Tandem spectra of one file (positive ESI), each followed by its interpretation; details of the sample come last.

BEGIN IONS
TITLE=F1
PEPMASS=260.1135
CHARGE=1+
152.0712 10 C8H10NO2+
154.0868 7 C8H12NO2+
160.0977 7 C7H14NO3+
182.0819 11 C9H12NO3+
186.0773 5 C8H12NO4+
200.0918 10 C9H14NO4+
214.1080 27 C10H16NO4+
224.0925 9 C11H14NO4+
242.1045 7
260.1135 100 C11H18NO6+ (precursor)
END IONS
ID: Ion C11H18NO6+, likely [M+H]+ of C11H17NO6; structure open. Likely class: Carboxylic acids and derivatives. RT 95 s.

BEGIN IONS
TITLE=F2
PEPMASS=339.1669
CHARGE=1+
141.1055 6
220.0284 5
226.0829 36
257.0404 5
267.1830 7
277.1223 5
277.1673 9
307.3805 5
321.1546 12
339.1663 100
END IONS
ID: No confident match or formula. RT 177 s.

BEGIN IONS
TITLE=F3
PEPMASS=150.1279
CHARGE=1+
91.0542 90 C7H7+
105.0696 1
105.9629 2
116.9664 2
119.0857 100 C9H11+
139.9824 1
144.9613 1
150.1281 80 C10H16N+ (precursor)
END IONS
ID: The ion is C10H16N+. Likely class: Benzene and substituted derivatives. RT 220 s.

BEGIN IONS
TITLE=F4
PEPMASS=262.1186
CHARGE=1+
86.0960 3 C5H12N+
149.0343 2
173.1075 2 C11H13N2+
180.1033 2
202.0612 3 C10H8N3O2+
216.1134 3 C12H14N3O+
217.0974 19 C12H13N2O2+
220.0721 16 C10H10N3O3+
234.1249 22 C12H16N3O2+
262.1198 100 C13H16N3O3+ (precursor)
END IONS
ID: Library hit: Imazapyr; C13H15N3O3; [M+H]+; CC(C)C1(C)N=C(c2ncccc2C(=O)O)NC1=O. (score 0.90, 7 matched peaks). RT 261 s.

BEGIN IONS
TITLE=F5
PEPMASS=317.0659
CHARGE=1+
58.9477 1
84.0626 1
138.0716 1
139.0136 1
178.8986 1
214.8354 1
226.8574 1
302.0432 34 C15H10O7+•
311.9777 1
317.0669 100 C16H13O7+ (precursor)
END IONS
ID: The ion is C16H13O7+. RT 406 s.

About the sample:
Listed for the study as a whole: Synechococcus, environmental samples
Acquired on: LTQ Orbitrap Elite
Preparation in this study: Solid-phase extraction (PPL) of dissolved organic matter; LC-MS/MS on LTQ Orbitrap Elite in positive mode.
Method: LTQ Orbitrap Elite, positive mode, MS2
Title: DOM Interlab-LC-MS 2021 Lab 04
